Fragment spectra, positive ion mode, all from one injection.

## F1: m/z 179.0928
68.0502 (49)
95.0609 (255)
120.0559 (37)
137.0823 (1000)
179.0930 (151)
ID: C8H11N4O+; most likely C8H10N4O as [M+H]+. No structure assigned. RT = 5 s

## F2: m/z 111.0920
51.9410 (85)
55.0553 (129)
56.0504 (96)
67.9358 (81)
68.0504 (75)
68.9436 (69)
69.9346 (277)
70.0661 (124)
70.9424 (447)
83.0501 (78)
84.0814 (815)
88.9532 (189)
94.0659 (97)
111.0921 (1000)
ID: Ion formula C6H11N2+; adduct and structure open. RT = 6 s

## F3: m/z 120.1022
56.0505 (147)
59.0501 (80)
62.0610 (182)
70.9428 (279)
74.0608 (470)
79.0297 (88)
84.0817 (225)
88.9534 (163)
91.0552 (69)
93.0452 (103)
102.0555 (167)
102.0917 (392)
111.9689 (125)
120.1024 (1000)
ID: Main product ions: 102.0917 C5H12NO+, 74.0608 C3H8NO+. C5H14NO2+; most likely C5H13NO2 as [M+H]+. No structure assigned. Likely class: Organonitrogen compounds. RT = 31 s

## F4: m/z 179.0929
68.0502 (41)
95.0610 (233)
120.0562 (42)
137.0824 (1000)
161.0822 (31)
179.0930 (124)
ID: Fragments: 137.0824 C6H9N4+, 95.0610 C5H7N2+. C8H11N4O+; most likely C8H10N4O as [M+H]+. No structure assigned. RT = 36 s

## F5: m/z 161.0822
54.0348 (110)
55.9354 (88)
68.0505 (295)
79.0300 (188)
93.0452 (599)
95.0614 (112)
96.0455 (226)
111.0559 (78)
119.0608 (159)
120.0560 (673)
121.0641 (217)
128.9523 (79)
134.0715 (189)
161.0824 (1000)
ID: Ion formula C8H9N4+; adduct and structure open. RT = 69 s

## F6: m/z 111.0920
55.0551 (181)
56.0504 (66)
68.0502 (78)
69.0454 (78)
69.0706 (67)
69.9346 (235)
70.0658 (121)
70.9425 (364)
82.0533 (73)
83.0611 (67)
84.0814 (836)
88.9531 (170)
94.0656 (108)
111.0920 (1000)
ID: Ion formula C6H11N2+; adduct and structure open. RT = 75 s

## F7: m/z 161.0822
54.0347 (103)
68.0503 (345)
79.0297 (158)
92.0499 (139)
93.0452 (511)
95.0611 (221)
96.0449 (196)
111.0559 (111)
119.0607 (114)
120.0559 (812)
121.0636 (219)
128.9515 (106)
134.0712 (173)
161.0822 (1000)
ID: Ion formula C8H9N4+; adduct and structure open. RT = 102 s

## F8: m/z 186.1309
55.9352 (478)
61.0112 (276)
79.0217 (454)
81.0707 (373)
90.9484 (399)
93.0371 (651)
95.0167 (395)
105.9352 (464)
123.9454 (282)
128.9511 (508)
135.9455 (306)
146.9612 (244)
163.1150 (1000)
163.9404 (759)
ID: Not annotated. RT = 137 s

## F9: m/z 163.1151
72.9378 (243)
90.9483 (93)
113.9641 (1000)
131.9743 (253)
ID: No confident match or formula. RT = 138 s

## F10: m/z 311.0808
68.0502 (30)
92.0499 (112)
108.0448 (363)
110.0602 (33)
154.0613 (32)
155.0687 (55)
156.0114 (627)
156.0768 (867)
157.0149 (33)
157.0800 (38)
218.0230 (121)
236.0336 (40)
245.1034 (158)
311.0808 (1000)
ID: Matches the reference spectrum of Sulfadimethoxine. Formula C12H14N4O4S, ion [M+H]+, structure n1c(NS(=O)(=O)c2ccc(N)cc2)cc(OC)nc1OC. Could also be Sulfadoxine (COc1ncnc(NS(=O)(=O)c2ccc(N)cc2)c1OC). (Benzenoids > Benzene and substituted derivatives). RT = 139 s

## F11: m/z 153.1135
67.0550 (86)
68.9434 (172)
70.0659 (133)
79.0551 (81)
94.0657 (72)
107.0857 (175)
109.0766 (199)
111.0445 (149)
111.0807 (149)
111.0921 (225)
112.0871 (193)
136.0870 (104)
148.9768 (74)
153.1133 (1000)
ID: Assigned ions: 112.0871 C5H10N3+, 111.0921 C6H11N2+, 109.0766 C6H9N2+, 70.0659 C4H8N+. Ion formula C7H13N4+; adduct and structure open. RT = 141 s

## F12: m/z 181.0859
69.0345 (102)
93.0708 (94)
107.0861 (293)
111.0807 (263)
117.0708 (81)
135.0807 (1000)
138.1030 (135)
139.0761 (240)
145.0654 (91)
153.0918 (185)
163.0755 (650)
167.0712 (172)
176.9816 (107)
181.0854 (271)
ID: C10H13O3+; most likely C10H12O3 as [M+H]+. No structure assigned. RT = 145 s

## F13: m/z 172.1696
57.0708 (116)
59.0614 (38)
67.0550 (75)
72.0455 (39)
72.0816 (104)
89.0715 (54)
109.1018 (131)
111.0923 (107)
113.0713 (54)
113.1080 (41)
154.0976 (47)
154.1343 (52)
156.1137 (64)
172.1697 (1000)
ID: Fragment formulas: 109.1018 C8H13+, 72.0816 C4H10N+, 67.0550 C5H7+, 57.0708 C4H9+. C10H22NO+; most likely C10H21NO as [M+H]+. No structure assigned. RT = 150 s

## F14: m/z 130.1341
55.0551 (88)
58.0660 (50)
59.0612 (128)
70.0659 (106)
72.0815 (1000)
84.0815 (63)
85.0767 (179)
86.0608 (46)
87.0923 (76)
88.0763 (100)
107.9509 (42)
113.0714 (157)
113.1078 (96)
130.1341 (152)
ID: C6H16N3+; most likely C6H15N3 as [M+H]+. No structure assigned. RT = 151 s

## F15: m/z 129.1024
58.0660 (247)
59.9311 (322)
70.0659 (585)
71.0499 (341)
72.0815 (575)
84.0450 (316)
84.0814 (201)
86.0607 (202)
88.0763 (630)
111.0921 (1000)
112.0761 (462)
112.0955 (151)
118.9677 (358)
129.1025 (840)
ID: Ion formula C6H13N2O+; adduct and structure open. RT = 155 s

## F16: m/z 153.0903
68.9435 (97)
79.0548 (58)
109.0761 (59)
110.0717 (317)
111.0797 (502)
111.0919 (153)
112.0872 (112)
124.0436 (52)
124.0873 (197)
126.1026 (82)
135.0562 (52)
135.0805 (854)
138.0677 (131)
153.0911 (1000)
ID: Assigned ions: 135.0805 C9H11O+, 111.0797 C7H11O+, 79.0548 C6H7+. C9H13O2+; most likely C9H12O2 as [M+H]+. No structure assigned. RT = 161 s

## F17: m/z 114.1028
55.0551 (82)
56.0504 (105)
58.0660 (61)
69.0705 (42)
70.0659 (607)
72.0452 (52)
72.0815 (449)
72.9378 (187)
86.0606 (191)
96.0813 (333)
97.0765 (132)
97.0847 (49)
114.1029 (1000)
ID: Ion formula C5H12N3+; adduct and structure open. RT = 167 s

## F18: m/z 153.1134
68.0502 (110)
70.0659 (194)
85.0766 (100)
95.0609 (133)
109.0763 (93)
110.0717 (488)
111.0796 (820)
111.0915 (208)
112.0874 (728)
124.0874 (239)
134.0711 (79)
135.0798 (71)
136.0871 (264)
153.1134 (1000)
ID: Ion formula C7H13N4+; adduct and structure open. RT = 172 s

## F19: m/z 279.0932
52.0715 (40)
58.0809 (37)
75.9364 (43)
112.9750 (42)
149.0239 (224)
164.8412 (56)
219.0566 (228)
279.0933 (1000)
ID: Unassigned. RT = 173 s

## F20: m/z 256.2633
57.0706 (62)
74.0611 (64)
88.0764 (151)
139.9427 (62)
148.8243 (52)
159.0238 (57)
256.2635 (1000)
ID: Assigned ions: 88.0764 C4H10NO+, 74.0611 C3H8NO+, 57.0706 C4H9+. C16H34NO+; most likely C16H33NO as [M+H]+. No structure assigned. RT = 174 s.
Structure candidates for C16H33NO [M+H]+, most likely first: 4-Dodecylmorpholine, CCCCCCCCCCCCN1CCOCC1 (18%); Palmitamide, CCCCCCCCCCCCCCCC(N)=O (11%); none of these (71%)

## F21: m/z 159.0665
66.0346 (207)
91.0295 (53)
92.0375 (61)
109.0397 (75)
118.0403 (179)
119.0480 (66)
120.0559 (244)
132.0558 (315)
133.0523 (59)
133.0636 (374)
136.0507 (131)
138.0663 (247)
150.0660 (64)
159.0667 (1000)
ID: Ion formula C8H7N4+; adduct and structure open. RT = 179 s

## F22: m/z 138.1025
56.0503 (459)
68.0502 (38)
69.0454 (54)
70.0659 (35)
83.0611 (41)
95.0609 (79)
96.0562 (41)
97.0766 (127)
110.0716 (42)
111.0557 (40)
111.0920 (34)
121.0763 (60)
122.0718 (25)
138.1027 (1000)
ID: Ion formula C7H12N3+; adduct and structure open. RT = 180 s

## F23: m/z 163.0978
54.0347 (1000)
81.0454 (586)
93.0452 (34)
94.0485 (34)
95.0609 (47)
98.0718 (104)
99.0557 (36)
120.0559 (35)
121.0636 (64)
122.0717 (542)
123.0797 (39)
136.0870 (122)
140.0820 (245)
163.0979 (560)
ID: Ion formula C8H11N4+; adduct and structure open. RT = 181 s

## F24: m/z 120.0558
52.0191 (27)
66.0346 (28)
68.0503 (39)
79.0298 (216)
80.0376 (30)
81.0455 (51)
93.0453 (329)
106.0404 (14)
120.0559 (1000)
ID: Ion formula C6H6N3+; adduct and structure open. RT = 187 s

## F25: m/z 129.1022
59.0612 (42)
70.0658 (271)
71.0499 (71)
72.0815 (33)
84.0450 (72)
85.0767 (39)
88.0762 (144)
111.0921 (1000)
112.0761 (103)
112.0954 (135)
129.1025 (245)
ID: Fragments: 111.0921 C6H11N2+, 88.0762 C4H10NO+, 70.0658 C4H8N+. C6H13N2O+; most likely C6H12N2O as [M+H]+. No structure assigned. RT = 189 s

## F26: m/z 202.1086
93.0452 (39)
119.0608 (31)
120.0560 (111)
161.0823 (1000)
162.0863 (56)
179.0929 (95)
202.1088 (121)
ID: Fragments: 161.0823 C8H9N4+, 120.0560 C6H6N3+. Ion formula C10H12N5+; adduct and structure open. RT = 190 s

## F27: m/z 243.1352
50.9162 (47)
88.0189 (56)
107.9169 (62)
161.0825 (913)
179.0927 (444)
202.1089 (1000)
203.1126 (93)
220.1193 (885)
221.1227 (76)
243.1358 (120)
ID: Ion formula C12H15N6+; adduct and structure open. This ion alone may not settle the call. RT = 192 s

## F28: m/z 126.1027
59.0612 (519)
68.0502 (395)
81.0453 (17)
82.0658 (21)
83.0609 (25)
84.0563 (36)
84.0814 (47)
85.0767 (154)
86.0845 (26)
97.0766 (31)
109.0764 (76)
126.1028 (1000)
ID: Fragment formulas: 68.0502 C4H6N+, 59.0612 C2H7N2+. C6H12N3+; most likely C6H11N3 as [M+H]+. No structure assigned. RT = 192 s

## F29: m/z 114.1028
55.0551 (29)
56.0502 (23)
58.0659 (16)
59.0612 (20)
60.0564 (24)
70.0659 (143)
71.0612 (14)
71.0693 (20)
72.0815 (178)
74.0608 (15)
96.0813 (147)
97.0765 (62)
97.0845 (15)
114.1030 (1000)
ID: Main product ions: 97.0765 C5H9N2+, 72.0815 C4H10N+, 70.0659 C4H8N+, 55.0551 C4H7+. Ion formula C5H12N3+; adduct and structure open. RT = 198 s

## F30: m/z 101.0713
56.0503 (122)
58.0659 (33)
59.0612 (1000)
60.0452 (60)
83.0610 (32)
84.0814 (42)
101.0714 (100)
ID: C4H9N2O+; most likely C4H8N2O as [M+H]+. No structure assigned. Likely class: Carboxylic acids and derivatives. RT = 200 s.
Structure candidates for C4H8N2O [M+H]+, most likely first: N-(1-aminoethylidene)acetamide, CC(=O)N=C(C)N (10%); N-(methyliminomethyl)acetamide, CN=CNC(C)=O (5%); none of these (85%)

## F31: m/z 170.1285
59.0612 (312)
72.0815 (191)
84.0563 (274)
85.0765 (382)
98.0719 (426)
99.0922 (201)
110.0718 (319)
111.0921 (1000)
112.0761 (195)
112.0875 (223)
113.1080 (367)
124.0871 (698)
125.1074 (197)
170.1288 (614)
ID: Tentative composition C8H16N3O+. RT = 200 s

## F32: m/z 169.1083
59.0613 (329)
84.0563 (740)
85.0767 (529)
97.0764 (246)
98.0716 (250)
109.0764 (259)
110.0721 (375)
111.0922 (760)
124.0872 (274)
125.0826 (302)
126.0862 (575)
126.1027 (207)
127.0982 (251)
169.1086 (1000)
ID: Ion formula C7H13N4O+; adduct and structure open. RT = 202 s

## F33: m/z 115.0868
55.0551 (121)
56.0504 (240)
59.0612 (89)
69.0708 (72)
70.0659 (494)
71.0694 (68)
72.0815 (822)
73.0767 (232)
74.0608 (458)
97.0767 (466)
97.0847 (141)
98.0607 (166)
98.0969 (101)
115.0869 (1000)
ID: Ion formula C5H11N2O+; adduct and structure open. RT = 210 s

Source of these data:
MS platform: Q Exactive
Run type: blank
Project: samples run for paper
Tags: negative mode
